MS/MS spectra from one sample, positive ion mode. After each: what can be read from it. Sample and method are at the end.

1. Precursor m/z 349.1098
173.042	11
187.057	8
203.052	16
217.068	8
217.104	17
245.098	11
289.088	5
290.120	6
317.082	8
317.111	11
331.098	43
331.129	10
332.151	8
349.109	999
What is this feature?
Ion C12H22NaO10+, likely [M+Na]+ of C12H22O10; structure open. Likely class: Organooxygen compounds. Elutes at 0.6 min.
Peaks: 349.109 = C12H22NaO10+ (precursor); 331.098 = C12H20NaO9+ loss of H2O; 289.088 = C10H18NaO8+ loss of C2H4O2; 245.098 = C9H18NaO6+ loss of C3H4O4; 217.104 = C8H18NaO5+ loss of C4H4O5; 217.068 = C7H14NaO6+ loss of C5H8O4; 203.052 = C6H12NaO6+ loss of C6H10O4; 187.057 = C6H12NaO5+ loss of C6H10O5; 173.042 = C5H10NaO5+ loss of C7H12O5

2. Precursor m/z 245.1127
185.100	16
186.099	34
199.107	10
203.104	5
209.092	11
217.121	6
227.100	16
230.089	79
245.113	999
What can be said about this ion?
palythine, COC1C(=N)CC(O)(CO)CC1=NCC(=O)O; C10H16N2O5, [M+H]+. No standard was run. Elutes at 0.6 min.
Peaks: 245.113 = C10H17N2O5+ (precursor); 230.089 = C9H14N2O5+•; 209.092 = C10H13N2O3+ loss of 2 H2O; 199.107 = C9H15N2O3+ loss of CH2O2
Candidates for C10H16N2O5 [M+H]+, with the chance of each: palythine, COC1C(=N)CC(O)(CO)CC1=NCC(=O)O, p=0.93; something else, p=0.07

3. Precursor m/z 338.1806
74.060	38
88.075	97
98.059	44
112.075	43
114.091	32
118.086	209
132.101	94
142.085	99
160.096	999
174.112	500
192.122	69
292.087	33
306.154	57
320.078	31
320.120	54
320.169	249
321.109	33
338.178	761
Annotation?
The ion is C14H28NO8+. Elutes at 0.8 min.
Peaks: 338.178 = C14H28NO8+ (precursor); 320.169 = C14H26NO7+ loss of H2O; 306.154 = C13H24NO7+ loss of CH4O; 192.122 = C8H18NO4+ loss of C6H10O4; 174.112 = C8H16NO3+ loss of C6H12O5; 160.096 = C7H14NO3+ loss of C7H14O5; 142.085 = C7H12NO2+ loss of C7H16O6; 132.101 = C6H14NO2+; 118.086 = C5H12NO2+; 112.075 = C6H10NO+; 98.059 = C5H8NO+; 88.075 = C4H10NO+

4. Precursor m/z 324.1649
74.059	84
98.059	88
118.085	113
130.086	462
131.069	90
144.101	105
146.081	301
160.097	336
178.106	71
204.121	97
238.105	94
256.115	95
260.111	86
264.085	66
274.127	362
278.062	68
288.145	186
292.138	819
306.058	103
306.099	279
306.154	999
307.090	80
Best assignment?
Ion C13H26NO8+, likely [M+H]+ of C13H25NO8; structure open. Elutes at 0.9 min.
Peaks: 306.154 = C13H24NO7+ loss of H2O; 292.138 = C12H22NO7+ loss of CH4O; 274.127 = C12H20NO6+ loss of CH6O2; 260.111 = C11H18NO6+ loss of C2H8O2; 204.121 = C9H18NO4+ loss of C4H8O4; 178.106 = C7H16NO4+ loss of C6H10O4; 160.097 = C7H14NO3+ loss of C6H12O5; 146.081 = C6H12NO3+ loss of C7H14O5; 144.101 = C7H14NO2+ loss of C6H12O6; 131.069 = C6H11O3+ loss of C7H15NO5; 130.086 = C6H12NO2+ loss of C7H14O6; 118.085 = C5H12NO2+; 98.059 = C5H8NO+; 74.059 = C3H8NO+

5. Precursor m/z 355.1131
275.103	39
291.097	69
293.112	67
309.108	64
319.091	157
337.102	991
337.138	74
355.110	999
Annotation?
Ion C15H19N2O8+, likely [M+H]+ of C15H18N2O8; structure open. Elutes at 0.9 min.
Peaks: 355.110 = C15H19N2O8+ (precursor); 337.102 = C15H17N2O7+ loss of H2O; 319.091 = C15H15N2O6+ loss of 2 H2O; 309.108 = C14H17N2O6+ loss of CH2O2; 293.112 = C14H17N2O5+ loss of CH2O3; 291.097 = C14H15N2O5+ loss of CH2O2 + H2O
Candidates for C15H18N2O8 [M+H]+, with the chance of each: O=C(O)CCCC(NC=CC1=CC(C(=O)O)=NC(C(=O)O)C1)C(=O)O (in silico), p=0.08; Nc1c(CC(=O)O)c(N)c(CC(=O)O)c(CC(=O)O)c1CCC(=O)O, p=0.04; Nc1c(CCC(=O)O)c(CC(=O)O)c(N)c(CC(=O)O)c1CC(=O)O, p=0.03; something else, p=0.85

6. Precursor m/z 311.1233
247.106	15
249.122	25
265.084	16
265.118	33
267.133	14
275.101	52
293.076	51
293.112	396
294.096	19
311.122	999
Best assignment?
The ion is C14H19N2O6+. Elutes at 1.0 min.
Peaks: 311.122 = C14H19N2O6+ (precursor); 294.096 = C14H16NO6+ loss of NH3; 293.112 = C14H17N2O5+ loss of H2O; 275.101 = C14H15N2O4+ loss of 2 H2O; 265.118 = C13H17N2O4+ loss of CH2O2; 249.122 = C13H17N2O3+ loss of CH2O3
Candidates for C14H18N2O6 [M+H]+, with the chance of each: O=C(O)CCCCN=CC=C1C=C(C(=O)O)NC(C(=O)O)C1, p=0.18; O=C(O)CCCNC1=CC(=O)C(NCCCC(=O)O)=CC1=O, p=0.16; something else, p=0.66

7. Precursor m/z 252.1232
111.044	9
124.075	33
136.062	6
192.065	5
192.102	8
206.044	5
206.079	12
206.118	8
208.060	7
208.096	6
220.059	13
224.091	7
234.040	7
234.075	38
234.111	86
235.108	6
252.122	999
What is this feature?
Ion C13H18NO4+, likely [M+H]+ of C13H17NO4; structure open. Elutes at 1.1 min.
Peaks: 252.122 = C13H18NO4+ (precursor); 234.111 = C13H16NO3+ loss of H2O; 224.091 = C11H14NO4+ loss of C2H4; 208.096 = C11H14NO3+ loss of C2H4O; 208.060 = C10H10NO4+ loss of C3H8; 192.102 = C11H14NO2+ loss of C2H4O2; 192.065 = C10H10NO3+ loss of C3H8O; 124.075 = C7H10NO+ loss of C6H8O3; 111.044 = C6H7O2+ loss of C7H11NO2

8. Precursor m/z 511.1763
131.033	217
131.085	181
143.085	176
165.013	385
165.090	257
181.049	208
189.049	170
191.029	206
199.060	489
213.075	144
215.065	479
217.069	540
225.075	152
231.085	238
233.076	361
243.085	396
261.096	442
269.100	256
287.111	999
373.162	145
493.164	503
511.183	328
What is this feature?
Formula only (level 4): ion C19H31N2O14+; adduct uncertain. Elutes at 1.2 min.
Peaks: 493.164 = C19H29N2O13+ loss of H2O; 287.111 = C13H19O7+; 269.100 = C13H17O6+; 261.096 = C11H17O7+; 243.085 = C11H15O6+; 233.076 = C8H13N2O6+; 231.085 = C10H15O6+; 225.075 = C11H13O5+; 217.069 = C9H13O6+; 215.065 = C8H11N2O5+; 213.075 = C10H13O5+; 199.060 = C9H11O5+; 191.029 = C5H7N2O6+; 189.049 = C6H9N2O5+; 181.049 = C9H9O4+; 165.090 = C10H13O2+; 165.013 = C3H5N2O6+; 143.085 = C11H11+; 131.085 = C10H11+; 131.033 = C5H7O4+

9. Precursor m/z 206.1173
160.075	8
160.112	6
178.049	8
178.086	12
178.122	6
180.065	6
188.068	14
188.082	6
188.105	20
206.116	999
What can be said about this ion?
The ion is C12H16NO2+. Elutes at 1.9 min.
Peaks: 206.116 = C12H16NO2+ (precursor); 188.105 = C12H14NO+ loss of H2O; 188.082 = C12H12O2+•; 178.122 = C11H16NO+ loss of CO; 178.086 = C10H12NO2+ loss of C2H4; 160.112 = C11H14N+ loss of CH2O2; 160.075 = C10H10NO+ loss of C2H6O

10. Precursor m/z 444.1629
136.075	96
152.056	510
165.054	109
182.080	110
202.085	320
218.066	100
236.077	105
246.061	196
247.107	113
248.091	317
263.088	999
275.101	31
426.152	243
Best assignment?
Ion C19H22N7O6+, likely [M+H]+ of C19H21N7O6; structure open. Likely class: Carboxylic acids and derivatives. Elutes at 2.0 min.
Peaks: 426.152 = C19H20N7O5+ loss of H2O; 263.088 = C10H11N6O3+ loss of C9H11NO3; 248.091 = C13H14NO4+ loss of C6H8N6O2; 247.107 = C13H15N2O3+ loss of C6H7N5O3; 246.061 = C10H8N5O3+ loss of C9H14N2O3; 236.077 = C9H10N5O3+; 218.066 = C9H8N5O2+; 202.085 = C12H12NO2+; 182.080 = C9H12NO3+; 165.054 = C9H9O3+; 152.056 = C5H6N5O+; 136.075 = C8H10NO+

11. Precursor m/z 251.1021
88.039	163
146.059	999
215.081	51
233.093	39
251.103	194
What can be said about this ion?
Ion C12H15N2O4+, likely [M+H]+ of C12H14N2O4; structure open. Elutes at 2.1 min.
Peaks: 251.103 = C12H15N2O4+ (precursor); 215.081 = C12H11N2O2+ loss of 2 H2O; 146.059 = C9H8NO+ loss of C3H7NO3; 88.039 = C3H6NO2+ loss of C9H9NO2
Candidates for C12H14N2O4 [M+H]+, with the chance of each: COC(=O)C(N)CC1(O)C(=O)Nc2ccccc21 (in silico), p=0.10; something else, p=0.90

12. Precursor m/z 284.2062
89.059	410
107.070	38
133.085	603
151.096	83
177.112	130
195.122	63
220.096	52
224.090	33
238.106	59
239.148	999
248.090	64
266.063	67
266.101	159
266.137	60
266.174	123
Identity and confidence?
Ion C12H30NO6+, likely [M+NH4]+ of C12H26O6; structure open. Likely class: Organooxygen compounds. Elutes at 2.1 min.
Peaks: 239.148 = C10H23O6+ loss of C2H7N; 195.122 = C8H19O5+ loss of C4H11NO; 151.096 = C6H15O4+ loss of C6H15NO2; 133.085 = C6H13O3+ loss of C6H17NO3; 89.059 = C4H9O2+ loss of C8H21NO4
Candidates for C12H26O6 [M+NH4]+, with the chance of each: 3,6,9,12,15-Pentaoxaheptadecan-1-ol, CCOCCOCCOCCOCCOCCO, p=0.41; something else, p=0.59

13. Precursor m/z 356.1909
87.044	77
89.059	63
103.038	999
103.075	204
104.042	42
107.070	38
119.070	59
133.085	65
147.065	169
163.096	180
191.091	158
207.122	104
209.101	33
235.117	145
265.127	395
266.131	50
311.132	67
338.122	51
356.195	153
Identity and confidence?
Ion C14H30NO9+, likely [M+NH4]+ of C14H26O9; structure open. Elutes at 2.7 min.
Peaks: 311.132 = C12H23O9+ loss of C2H7N; 265.127 = C11H21O7+ loss of C3H9NO2; 235.117 = C10H19O6+ loss of C4H11NO3; 207.122 = C9H19O5+ loss of C5H11NO4; 191.091 = C8H15O5+ loss of C6H15NO4; 163.096 = C7H15O4+ loss of C7H15NO5; 147.065 = C6H11O4+; 133.085 = C6H13O3+; 119.070 = C5H11O3+; 103.075 = C5H11O2+; 103.038 = C4H7O3+; 89.059 = C4H9O2+; 87.044 = C4H7O2+
Candidates for C14H26O9 [M+NH4]+, with the chance of each: CCOC(=O)COCCOCCOCCOCCOCC(=O)O, p=0.21; something else, p=0.79

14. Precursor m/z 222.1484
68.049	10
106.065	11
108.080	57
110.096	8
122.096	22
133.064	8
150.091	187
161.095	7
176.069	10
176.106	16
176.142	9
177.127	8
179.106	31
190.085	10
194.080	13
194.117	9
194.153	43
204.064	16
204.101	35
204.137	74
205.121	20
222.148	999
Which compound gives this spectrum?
The ion is C13H20NO2+. Elutes at 3.1 min.
Peaks: 222.148 = C13H20NO2+ (precursor); 205.121 = C13H17O2+ loss of NH3; 204.137 = C13H18NO+ loss of H2O; 194.153 = C12H20NO+ loss of CO; 194.117 = C11H16NO2+ loss of C2H4; 179.106 = C11H15O2+ loss of C2H5N; 177.127 = C12H17O+ loss of CH3NO; 176.142 = C12H18N+ loss of CH2O2; 176.106 = C11H14NO+ loss of C2H6O; 150.091 = C9H12NO+ loss of C4H8O; 133.064 = C9H9O+ loss of C4H11NO; 122.096 = C8H12N+ loss of C5H8O2; 110.096 = C7H12N+ loss of C6H8O2; 108.080 = C7H10N+ loss of C6H10O2; 106.065 = C7H8N+ loss of C6H12O2; 68.049 = C4H6N+ loss of C9H14O2

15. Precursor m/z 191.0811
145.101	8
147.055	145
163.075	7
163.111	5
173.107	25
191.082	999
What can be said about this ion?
The ion is C10H11N2O2+. Elutes at 3.1 min.
Peaks: 191.082 = C10H11N2O2+ (precursor); 147.055 = C8H7N2O+ loss of C2H4O
Candidates for C10H10N2O2 [M+H]+, with the chance of each: 3-(2-Hydroxyethyl)quinazolin-4(3H)-one, O=c1c2ccccc2ncn1CCO, p=0.22; something else, p=0.78

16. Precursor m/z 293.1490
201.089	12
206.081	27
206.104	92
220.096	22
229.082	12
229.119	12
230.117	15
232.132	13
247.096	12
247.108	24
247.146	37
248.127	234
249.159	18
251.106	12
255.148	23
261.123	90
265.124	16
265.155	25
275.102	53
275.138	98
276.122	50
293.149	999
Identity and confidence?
Ion C15H21N2O4+, likely [M+H]+ of C15H20N2O4; structure open. Elutes at 3.2 min.
Peaks: 293.149 = C15H21N2O4+ (precursor); 276.122 = C15H18NO4+ loss of NH3; 275.138 = C15H19N2O3+ loss of H2O; 261.123 = C14H17N2O3+ loss of CH4O; 249.159 = C14H21N2O2+ loss of CO2; 248.127 = C14H18NO3+ loss of CH3NO; 232.132 = C14H18NO2+ loss of CH3NO2; 230.117 = C14H16NO2+ loss of CH5NO2; 220.096 = C12H14NO3+ loss of C3H7NO; 206.104 = C11H14N2O2+•; 206.081 = C11H12NO3+ loss of C4H9NO; 201.089 = C13H13O2+ loss of C2H8N2O2
Candidates for C15H20N2O4 [M+H]+, with the chance of each: Bripiodionen, CC(C)C1OC(=C2C(=O)C(CC(N)=O)N=C2O)C=CC1C, p=0.12; Epiderstatin, CC1CC(C)C(O)=NC1=CC(=O)CC1CC(=O)N=C(O)C1, p=0.09; something else, p=0.79

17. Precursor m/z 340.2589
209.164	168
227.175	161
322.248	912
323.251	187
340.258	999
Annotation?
The ion is C18H34N3O3+. Elutes at 3.3 min.
Peaks: 340.258 = C18H34N3O3+ (precursor); 322.248 = C18H32N3O2+ loss of H2O; 227.175 = C12H23N2O2+ loss of C6H11NO; 209.164 = C12H21N2O+ loss of C6H13NO2

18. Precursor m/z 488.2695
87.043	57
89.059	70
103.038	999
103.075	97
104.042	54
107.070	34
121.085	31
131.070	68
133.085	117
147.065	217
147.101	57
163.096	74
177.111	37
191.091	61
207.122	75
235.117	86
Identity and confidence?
Ion C20H42NO12+, likely [M+NH4]+ of C20H38O12; structure open. Likely class: Carboxylic acids and derivatives. Elutes at 3.6 min.
Peaks: 235.117 = C10H19O6+; 207.122 = C9H19O5+; 191.091 = C8H15O5+; 163.096 = C7H15O4+; 147.101 = C7H15O3+; 147.065 = C6H11O4+; 133.085 = C6H13O3+; 131.070 = C6H11O3+; 103.075 = C5H11O2+; 103.038 = C4H7O3+; 89.059 = C4H9O2+; 87.043 = C4H7O2+
Candidates for C20H38O12 [M+NH4]+, with the chance of each: CCOC(=O)COCCOCCOCCOCCOCCOCCOCCOCC(=O)O (in silico), p=0.15; COC(=O)CCOCCOCCOCCOCCOCCOCCOCCOCC(=O)O, p=0.13; COC(=O)COCCOCCOCCOCCOCCOCCOCCOCC(=O)OC, p=0.04; CC(=O)OCCOCCOCCOCCOCCOCCOCCOCCOCC(=O)O, p=0.03; something else, p=0.65

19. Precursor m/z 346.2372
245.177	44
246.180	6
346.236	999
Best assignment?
The ion is C21H32NO3+. Elutes at 4.2 min.
Peaks: 346.236 = C21H32NO3+ (precursor); 245.177 = C16H23NO+•

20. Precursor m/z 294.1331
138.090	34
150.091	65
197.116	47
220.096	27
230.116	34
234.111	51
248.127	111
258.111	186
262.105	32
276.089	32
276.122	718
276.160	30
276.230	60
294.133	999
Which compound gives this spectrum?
Ion C15H20NO5+, likely [M+H]+ of C15H19NO5; structure open. Elutes at 4.3 min.
Peaks: 294.133 = C15H20NO5+ (precursor); 276.122 = C15H18NO4+ loss of H2O; 262.105 = C14H16NO4+ loss of CH4O; 258.111 = C15H16NO3+ loss of 2 H2O; 248.127 = C14H18NO3+ loss of CH2O2; 234.111 = C13H16NO3+ loss of C2H4O2; 230.116 = C14H16NO2+ loss of CH2O2 + H2O; 197.116 = C11H17O3+ loss of C4H3NO2; 150.091 = C9H12NO+ loss of C6H8O4; 138.090 = C8H12NO+ loss of C7H8O4

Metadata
Source given for the study: environmental samples
Acquired on: LTQ Orbitrap Elite
This injection: material: seawater or river water; method: LC-MS/MS positive mode, LTQ Orbitrap Elite; extract: PPL solid-phase extraction; latitude and longitude as deposited: 32.87 N, 117.26 W; setting: pier ocean water
Dataset: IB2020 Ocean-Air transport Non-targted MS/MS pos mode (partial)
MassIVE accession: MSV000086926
